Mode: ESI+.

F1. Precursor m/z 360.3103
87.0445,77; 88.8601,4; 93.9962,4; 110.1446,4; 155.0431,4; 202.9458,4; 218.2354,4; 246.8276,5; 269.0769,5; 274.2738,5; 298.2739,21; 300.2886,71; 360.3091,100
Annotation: The ion is C20H42NO4+. Estimated probability 1.00. Elutes at 3239 s.
Peak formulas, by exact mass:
87.0445 = C4H7O2+
274.2738 = C16H36NO2+ (C4H6O2 lost)
298.2739 = C18H36NO2+ (C2H6O2 lost)
300.2886 = C18H38NO2+ (C2H4O2 lost)
360.3091 = C20H42NO4+ (precursor)

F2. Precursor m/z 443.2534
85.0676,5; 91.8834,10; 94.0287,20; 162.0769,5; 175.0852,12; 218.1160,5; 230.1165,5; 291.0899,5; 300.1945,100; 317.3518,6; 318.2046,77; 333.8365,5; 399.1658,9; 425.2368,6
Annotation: The ion is C25H35N2O5+. Estimated probability 1.00. Elutes at 3268 s.
Peak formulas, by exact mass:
94.0287 = C5H4NO+
175.0852 = C10H11N2O+
218.1160 = C13H16NO2+
230.1165 = C14H16NO2+
300.1945 = C19H26NO2+
318.2046 = C19H28NO3+

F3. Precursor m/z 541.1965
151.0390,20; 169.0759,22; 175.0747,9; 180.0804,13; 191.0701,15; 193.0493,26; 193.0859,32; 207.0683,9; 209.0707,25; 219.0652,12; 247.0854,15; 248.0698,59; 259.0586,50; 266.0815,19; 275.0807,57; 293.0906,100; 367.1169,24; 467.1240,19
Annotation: Not annotated. Elutes at 3354 s.

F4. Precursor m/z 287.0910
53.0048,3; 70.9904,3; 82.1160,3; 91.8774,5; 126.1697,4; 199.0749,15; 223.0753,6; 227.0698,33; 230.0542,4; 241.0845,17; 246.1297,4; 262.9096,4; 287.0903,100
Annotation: C16H15O5+; most likely C16H14O5 as [M+H]+. No structure assigned. Estimated probability 0.93. Elutes at 3121 s.
Peak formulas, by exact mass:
199.0749 = C13H11O2+ (C3H4O3 lost)
223.0753 = C15H11O2+ (CH2O2 + H2O lost)
227.0698 = C14H11O3+ (C2H4O2 lost)
241.0845 = C15H13O3+ (CH2O2 lost)
287.0903 = C16H15O5+ (precursor)
Ranked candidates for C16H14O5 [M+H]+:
DNPA, CC1=C2C(=O)c3c(O)cccc3C=C2CC(CC(=O)O)O1: 0.43
CC1OC(CC(=O)O)CC2=C1C(=O)c1ccccc1C2=O: 0.03
other: 0.54

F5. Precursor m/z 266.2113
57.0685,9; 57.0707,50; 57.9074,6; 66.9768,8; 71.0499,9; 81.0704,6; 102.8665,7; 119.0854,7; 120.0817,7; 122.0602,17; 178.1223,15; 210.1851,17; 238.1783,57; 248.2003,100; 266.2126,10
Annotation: The ion is C16H28NO2+. Estimated probability 1.00. Elutes at 3331 s.
Peak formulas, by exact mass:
57.0707 = C4H9+
71.0499 = C4H7O+
81.0704 = C6H9+
119.0854 = C9H11+
122.0602 = C7H8NO+
178.1223 = C11H16NO+ (C5H12O lost)
210.1851 = C13H24NO+ (C3H4O lost)
238.1783 = C14H24NO2+ (C2H4 lost)
248.2003 = C16H26NO+ (H2O lost)
266.2126 = C16H28NO2+ (precursor)

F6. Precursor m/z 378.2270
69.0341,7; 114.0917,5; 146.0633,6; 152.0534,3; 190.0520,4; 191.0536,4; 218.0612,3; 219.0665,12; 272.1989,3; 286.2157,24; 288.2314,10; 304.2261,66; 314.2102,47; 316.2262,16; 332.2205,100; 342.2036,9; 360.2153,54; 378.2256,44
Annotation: C21H32NO5+; most likely C21H31NO5 as [M+H]+. No structure assigned. Estimated probability 0.88. Elutes at 3191 s.
Peak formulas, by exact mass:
69.0341 = C4H5O+
114.0917 = C6H12NO+
286.2157 = C19H28NO+ (C2H4O4 lost)
288.2314 = C19H30NO+ (C2H2O4 lost)
304.2261 = C19H30NO2+ (C2H2O3 lost)
314.2102 = C20H28NO2+ (CH2O2 + H2O lost)
316.2262 = C20H30NO2+ (CH2O3 lost)
332.2205 = C20H30NO3+ (CH2O2 lost)
342.2036 = C21H28NO3+ (2 H2O lost)
360.2153 = C21H30NO4+ (H2O lost)
378.2256 = C21H32NO5+ (precursor)

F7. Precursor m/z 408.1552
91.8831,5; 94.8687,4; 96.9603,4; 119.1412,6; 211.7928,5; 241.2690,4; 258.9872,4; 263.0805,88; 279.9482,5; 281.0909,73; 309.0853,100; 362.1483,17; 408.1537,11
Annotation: C22H22N3O5+; most likely C22H21N3O5 as [M+H]+. No structure assigned. Estimated probability 0.95. Elutes at 3362 s.
Peak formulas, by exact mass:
263.0805 = C16H11N2O2+
281.0909 = C16H13N2O3+
309.0853 = C17H13N2O4+ (C5H9NO lost)
362.1483 = C21H20N3O3+ (CH2O2 lost)
408.1537 = C22H22N3O5+ (precursor)
Ranked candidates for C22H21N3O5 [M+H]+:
CC(C)C(NC(=O)c1cc2c([nH]c3ccccc32)c(-c2ccc(CO)o2)n1)C(=O)O (in silico): 0.23
other: 0.77

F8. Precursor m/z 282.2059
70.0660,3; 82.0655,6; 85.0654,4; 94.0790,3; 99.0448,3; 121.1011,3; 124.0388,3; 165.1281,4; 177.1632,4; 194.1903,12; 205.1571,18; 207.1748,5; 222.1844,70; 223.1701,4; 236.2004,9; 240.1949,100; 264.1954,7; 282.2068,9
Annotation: Ion formula probably C16H28NO3+. Estimated probability 0.88. Elutes at 3218 s.
Peak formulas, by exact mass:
82.0655 = C5H8N+
85.0654 = C5H9O+
194.1903 = C13H24N+ (C3H4O3 lost)
205.1571 = C14H21O+ (C2H7NO2 lost)
207.1748 = C14H23O+ (C2H5NO2 lost)
222.1844 = C14H24NO+ (C2H4O2 lost)
223.1701 = C14H23O2+ (C2H5NO lost)
236.2004 = C15H26NO+ (CH2O2 lost)
240.1949 = C14H26NO2+ (C2H2O lost)
264.1954 = C16H26NO2+ (H2O lost)
282.2068 = C16H28NO3+ (precursor)

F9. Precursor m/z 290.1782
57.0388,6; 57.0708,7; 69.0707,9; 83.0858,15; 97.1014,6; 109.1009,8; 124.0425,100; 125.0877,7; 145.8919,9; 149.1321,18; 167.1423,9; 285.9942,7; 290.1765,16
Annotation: The ion is C14H28NO3S+. Estimated probability 0.99. Elutes at 3406 s.
Peak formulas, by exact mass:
69.0707 = C5H9+
83.0858 = C6H11+
97.1014 = C7H13+
109.1009 = C8H13+
124.0425 = C3H10NO2S+
149.1321 = C11H17+
167.1423 = C11H19O+
290.1765 = C14H28NO3S+ (precursor)

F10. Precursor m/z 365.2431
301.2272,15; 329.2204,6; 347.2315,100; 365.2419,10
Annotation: C20H33N2O4+; most likely C20H32N2O4 as [M+H]+. No structure assigned. Estimated probability 0.95. Elutes at 3070 s.
Peak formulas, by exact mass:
301.2272 = C19H29N2O+ (CH2O2 + H2O lost)
329.2204 = C20H29N2O2+ (2 H2O lost)
347.2315 = C20H31N2O3+ (H2O lost)
365.2419 = C20H33N2O4+ (precursor)
Ranked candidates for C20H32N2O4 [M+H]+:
O=C(O)C1CC(C2CC(C(=O)O)C3CCCCC3N2)NC2CCCCC21: 0.07
O=C(O)CCCCCCCCCCCCCC(=O)Nc1ncccc1O (in silico): 0.04
other: 0.89

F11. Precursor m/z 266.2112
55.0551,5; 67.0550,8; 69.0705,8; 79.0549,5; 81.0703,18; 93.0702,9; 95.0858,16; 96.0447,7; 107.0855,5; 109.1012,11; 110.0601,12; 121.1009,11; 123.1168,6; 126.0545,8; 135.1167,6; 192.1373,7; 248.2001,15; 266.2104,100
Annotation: The ion is C16H28NO2+. Estimated probability 1.00. Elutes at 3153 s.
Peak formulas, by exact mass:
55.0551 = C4H7+
67.0550 = C5H7+
69.0705 = C5H9+
79.0549 = C6H7+
81.0703 = C6H9+
93.0702 = C7H9+
95.0858 = C7H11+
96.0447 = C5H6NO+
107.0855 = C8H11+
109.1012 = C8H13+
110.0601 = C6H8NO+
121.1009 = C9H13+
123.1168 = C9H15+
126.0545 = C6H8NO2+
135.1167 = C10H15+
192.1373 = C12H18NO+ (C4H10O lost)
248.2001 = C16H26NO+ (H2O lost)
266.2104 = C16H28NO2+ (precursor)

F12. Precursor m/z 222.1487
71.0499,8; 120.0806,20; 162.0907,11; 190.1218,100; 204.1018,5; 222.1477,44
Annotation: The ion is C13H20NO2+. Estimated probability 0.99. Elutes at 3072 s.
Peak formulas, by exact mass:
71.0499 = C4H7O+
120.0806 = C8H10N+
162.0907 = C10H12NO+ (C3H8O lost)
190.1218 = C12H16NO+ (CH4O lost)
222.1477 = C13H20NO2+ (precursor)

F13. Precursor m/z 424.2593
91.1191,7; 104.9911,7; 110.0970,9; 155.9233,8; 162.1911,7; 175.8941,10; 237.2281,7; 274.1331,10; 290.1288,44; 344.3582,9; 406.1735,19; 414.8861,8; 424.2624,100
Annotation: Unassigned. Elutes at 3303 s.

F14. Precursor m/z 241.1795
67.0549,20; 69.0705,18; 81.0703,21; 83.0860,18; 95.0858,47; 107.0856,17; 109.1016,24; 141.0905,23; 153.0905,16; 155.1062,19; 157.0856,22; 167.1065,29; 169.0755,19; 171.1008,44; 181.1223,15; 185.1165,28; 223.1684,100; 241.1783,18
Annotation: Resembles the [M+H-H2O]+ spectrum of 12-Hydroxy lauric acid (O=C(O)CCCCCCCCCCCO, m/z 199.1693); the precursor differs by +C2H2O. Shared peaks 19, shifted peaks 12. Ion formula C14H25O3+. The scaffold is a hypothesis. Elutes at 3112 s.
Peak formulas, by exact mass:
67.0549 = C5H7+
69.0705 = C5H9+
81.0703 = C6H9+
83.0860 = C6H11+
95.0858 = C7H11+
107.0856 = C8H11+
109.1016 = C8H13+
141.0905 = C8H13O2+
153.0905 = C9H13O2+ (C5H12O lost)
155.1062 = C9H15O2+ (C5H10O lost)
157.0856 = C8H13O3+ (C6H12 lost)
167.1065 = C10H15O2+ (C4H10O lost)
171.1008 = C9H15O3+ (C5H10 lost)
181.1223 = C11H17O2+ (C3H8O lost)
185.1165 = C10H17O3+ (C4H8 lost)
223.1684 = C14H23O2+ (H2O lost)
241.1783 = C14H25O3+ (precursor)

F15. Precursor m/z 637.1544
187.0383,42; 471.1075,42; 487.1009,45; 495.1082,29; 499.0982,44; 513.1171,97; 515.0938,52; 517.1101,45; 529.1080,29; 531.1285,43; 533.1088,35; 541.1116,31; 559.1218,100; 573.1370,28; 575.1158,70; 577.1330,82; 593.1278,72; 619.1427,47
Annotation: C32H29O14+; most likely C32H28O14 as [M+H]+. No structure assigned. Estimated probability 0.99. Elutes at 3320 s.
Peak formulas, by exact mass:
187.0383 = C11H7O3+
471.1075 = C27H19O8+
487.1009 = C27H19O9+
495.1082 = C29H19O8+
499.0982 = C28H19O9+
513.1171 = C29H21O9+
515.0938 = C28H19O10+
517.1101 = C28H21O10+
529.1080 = C29H21O10+
531.1285 = C29H23O10+
533.1088 = C28H21O11+
541.1116 = C30H21O10+ (C2H8O4 lost)
559.1218 = C30H23O11+ (C2H6O3 lost)
573.1370 = C31H25O11+ (CH2O2 + H2O lost)
575.1158 = C30H23O12+ (C2H6O2 lost)
577.1330 = C30H25O12+ (C2H4O2 lost)
593.1278 = C30H25O13+ (C2H4O lost)
619.1427 = C32H27O13+ (H2O lost)

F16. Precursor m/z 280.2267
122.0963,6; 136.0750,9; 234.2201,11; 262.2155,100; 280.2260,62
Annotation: C17H30NO2+; most likely C17H29NO2 as [M+H]+. No structure assigned. Estimated probability 0.86. Elutes at 3228 s.
Peak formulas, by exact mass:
122.0963 = C8H12N+
136.0750 = C8H10NO+
234.2201 = C16H28N+ (CH2O2 lost)
262.2155 = C17H28NO+ (H2O lost)
280.2260 = C17H30NO2+ (precursor)

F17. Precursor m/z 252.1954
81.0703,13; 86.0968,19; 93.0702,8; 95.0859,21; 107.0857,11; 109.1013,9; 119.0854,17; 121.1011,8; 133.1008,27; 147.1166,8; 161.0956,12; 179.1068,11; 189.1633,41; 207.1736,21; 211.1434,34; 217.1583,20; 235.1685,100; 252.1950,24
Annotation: The ion is C15H26NO2+. Estimated probability 1.00. Elutes at 3230 s.
Peak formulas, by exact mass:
81.0703 = C6H9+
93.0702 = C7H9+
95.0859 = C7H11+
107.0857 = C8H11+
109.1013 = C8H13+
119.0854 = C9H11+
121.1011 = C9H13+
133.1008 = C10H13+
147.1166 = C11H15+
179.1068 = C11H15O2+ (C4H11N lost)
189.1633 = C14H21+ (CH5NO2 lost)
207.1736 = C14H23O+ (CH3NO lost)
217.1583 = C15H21O+ (H2O + NH3 lost)
235.1685 = C15H23O2+ (NH3 lost)
252.1950 = C15H26NO2+ (precursor)

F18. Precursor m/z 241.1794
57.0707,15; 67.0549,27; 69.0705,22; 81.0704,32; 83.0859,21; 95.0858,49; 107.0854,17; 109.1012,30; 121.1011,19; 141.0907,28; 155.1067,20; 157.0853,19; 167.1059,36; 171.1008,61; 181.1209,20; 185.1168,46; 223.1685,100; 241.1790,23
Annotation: The ion is C14H25O3+. Estimated probability 0.99. Elutes at 3177 s.
Peak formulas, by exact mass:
57.0707 = C4H9+
67.0549 = C5H7+
69.0705 = C5H9+
81.0704 = C6H9+
83.0859 = C6H11+
95.0858 = C7H11+
107.0854 = C8H11+
109.1012 = C8H13+
121.1011 = C9H13+
141.0907 = C8H13O2+
155.1067 = C9H15O2+ (C5H10O lost)
157.0853 = C8H13O3+ (C6H12 lost)
167.1059 = C10H15O2+ (C4H10O lost)
171.1008 = C9H15O3+ (C5H10 lost)
181.1209 = C11H17O2+ (C3H8O lost)
185.1168 = C10H17O3+ (C4H8 lost)
223.1685 = C14H23O2+ (H2O lost)
241.1790 = C14H25O3+ (precursor)

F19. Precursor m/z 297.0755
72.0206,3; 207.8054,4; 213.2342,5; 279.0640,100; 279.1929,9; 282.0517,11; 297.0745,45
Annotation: C17H13O5+; most likely C17H12O5 as [M+H]+. No structure assigned. Estimated probability 0.87. Elutes at 3163 s.
Peak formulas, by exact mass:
279.0640 = C17H11O4+ (H2O lost)
282.0517 = C16H10O5+•
297.0745 = C17H13O5+ (precursor)

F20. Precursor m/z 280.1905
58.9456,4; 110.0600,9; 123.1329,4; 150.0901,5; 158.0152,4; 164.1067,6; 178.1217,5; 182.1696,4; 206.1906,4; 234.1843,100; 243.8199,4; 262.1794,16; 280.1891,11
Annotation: C16H26NO3+; most likely C16H25NO3 as [M+H]+. No structure assigned. Estimated probability 0.76. Elutes at 3313 s.
Peak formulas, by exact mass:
110.0600 = C6H8NO+
150.0901 = C9H12NO+
164.1067 = C10H14NO+
178.1217 = C11H16NO+
206.1906 = C14H24N+ (C2H2O3 lost)
234.1843 = C15H24NO+ (CH2O2 lost)
262.1794 = C16H24NO2+ (H2O lost)
280.1891 = C16H26NO3+ (precursor)

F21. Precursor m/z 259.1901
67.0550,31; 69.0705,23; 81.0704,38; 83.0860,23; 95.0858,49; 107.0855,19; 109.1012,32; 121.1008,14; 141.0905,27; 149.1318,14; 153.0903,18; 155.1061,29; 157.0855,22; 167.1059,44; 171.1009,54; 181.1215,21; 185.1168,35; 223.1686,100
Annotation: C14H27O4+; most likely C14H26O4 as [M+H]+. No structure assigned. Estimated probability 0.90. Elutes at 3119 s.
Peak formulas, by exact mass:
67.0550 = C5H7+
69.0705 = C5H9+
81.0704 = C6H9+
83.0860 = C6H11+
95.0858 = C7H11+
107.0855 = C8H11+
109.1012 = C8H13+
121.1008 = C9H13+
141.0905 = C8H13O2+
149.1318 = C11H17+
155.1061 = C9H15O2+
157.0855 = C8H13O3+
171.1009 = C9H15O3+ (C5H12O lost)
181.1215 = C11H17O2+ (C3H10O2 lost)
185.1168 = C10H17O3+ (C4H10O lost)
223.1686 = C14H23O2+ (2 H2O lost)

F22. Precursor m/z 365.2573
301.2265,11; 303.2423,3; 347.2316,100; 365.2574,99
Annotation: No confident match or formula. Elutes at 3243 s.

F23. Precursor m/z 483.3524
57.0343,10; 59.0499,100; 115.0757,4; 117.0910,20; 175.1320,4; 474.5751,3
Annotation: [M+H]+ of PPG (8) (C24H50O9); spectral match. C(OC(C)COC(C)CO)C(C)OCC(C)OCC(C)OCC(C)OCC(C)OCC(C)O. (Organooxygen compounds). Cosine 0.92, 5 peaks. Elutes at 3070 s.
Peak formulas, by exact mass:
57.0343 = C3H5O+
59.0499 = C3H7O+
115.0757 = C6H11O2+
117.0910 = C6H13O2+
175.1320 = C9H19O3+

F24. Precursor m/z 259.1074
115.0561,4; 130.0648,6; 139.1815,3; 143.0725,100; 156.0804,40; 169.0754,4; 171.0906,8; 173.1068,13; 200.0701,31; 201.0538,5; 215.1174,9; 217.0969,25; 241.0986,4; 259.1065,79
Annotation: The ion is C14H15N2O3+. Likely class: Carboxylic acids and derivatives. Estimated probability 1.00. Elutes at 3061 s.
Peak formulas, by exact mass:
130.0648 = C9H8N+
143.0725 = C10H9N+•
156.0804 = C11H10N+
171.0906 = C11H11N2+ (C3H4O3 lost)
173.1068 = C11H13N2+ (C3H2O3 lost)
200.0701 = C12H10NO2+ (C2H5NO lost)
201.0538 = C12H9O3+ (C2H6N2 lost)
215.1174 = C13H15N2O+ (CO2 lost)
217.0969 = C12H13N2O2+ (C2H2O lost)
259.1065 = C14H15N2O3+ (precursor)

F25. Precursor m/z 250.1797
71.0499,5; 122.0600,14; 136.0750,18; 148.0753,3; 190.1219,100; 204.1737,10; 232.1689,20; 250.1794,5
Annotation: C15H24NO2+; most likely C15H23NO2 as [M+H]+. No structure assigned. Estimated probability 0.91. Elutes at 3362 s.
Peak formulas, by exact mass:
71.0499 = C4H7O+
122.0600 = C7H8NO+
136.0750 = C8H10NO+
190.1219 = C12H16NO+ (C3H8O lost)
204.1737 = C14H22N+ (CH2O2 lost)
232.1689 = C15H22NO+ (H2O lost)
250.1794 = C15H24NO2+ (precursor)

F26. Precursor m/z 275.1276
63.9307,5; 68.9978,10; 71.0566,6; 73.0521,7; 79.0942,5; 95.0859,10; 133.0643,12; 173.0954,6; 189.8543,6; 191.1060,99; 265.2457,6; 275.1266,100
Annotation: C16H19O4+; most likely C16H18O4 as [M+H]+. No structure assigned. Estimated probability 0.95. Elutes at 3345 s.
Peak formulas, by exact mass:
68.9978 = C3HO2+
95.0859 = C7H11+
133.0643 = C9H9O+
173.0954 = C12H13O+
191.1060 = C12H15O2+ (C4H4O2 lost)
275.1266 = C16H19O4+ (precursor)

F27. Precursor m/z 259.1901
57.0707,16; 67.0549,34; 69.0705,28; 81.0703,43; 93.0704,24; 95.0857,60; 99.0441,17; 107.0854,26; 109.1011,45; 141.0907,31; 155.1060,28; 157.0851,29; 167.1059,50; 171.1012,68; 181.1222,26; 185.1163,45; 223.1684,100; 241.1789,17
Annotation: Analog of FA 14:1; mass difference +31.9898, +O2. 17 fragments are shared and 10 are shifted. That gives C14H26O4 ([M+H]+). Treat the relationship as a lead only. Elutes at 3168 s.
Peak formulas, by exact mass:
57.0707 = C4H9+
67.0549 = C5H7+
69.0705 = C5H9+
81.0703 = C6H9+
93.0704 = C7H9+
95.0857 = C7H11+
99.0441 = C5H7O2+
107.0854 = C8H11+
109.1011 = C8H13+
141.0907 = C8H13O2+
155.1060 = C9H15O2+
157.0851 = C8H13O3+
171.1012 = C9H15O3+ (C5H12O lost)
181.1222 = C11H17O2+ (C3H10O2 lost)
185.1163 = C10H17O3+ (C4H10O lost)
223.1684 = C14H23O2+ (2 H2O lost)
241.1789 = C14H25O3+ (H2O lost)

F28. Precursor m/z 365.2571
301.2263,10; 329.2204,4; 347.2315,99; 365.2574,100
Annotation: Unassigned. Elutes at 3240 s.

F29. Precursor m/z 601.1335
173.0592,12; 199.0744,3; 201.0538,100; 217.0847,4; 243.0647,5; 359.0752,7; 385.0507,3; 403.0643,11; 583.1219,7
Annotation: C32H25O12+; most likely C32H24O12 as [M+H]+. No structure assigned. Estimated probability 0.96. Elutes at 3093 s.
Peak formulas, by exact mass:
173.0592 = C11H9O2+
201.0538 = C12H9O3+
217.0847 = C13H13O3+
243.0647 = C14H11O4+
359.0752 = C18H15O8+
403.0643 = C19H15O10+
583.1219 = C32H23O11+ (H2O lost)

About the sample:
Organism: Streptomyces coelicolor
Mass spectrometer: Diones UltiMate 3000
Preparation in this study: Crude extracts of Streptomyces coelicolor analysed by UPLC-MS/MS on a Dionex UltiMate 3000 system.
Dataset: Streptomyces data August 2019
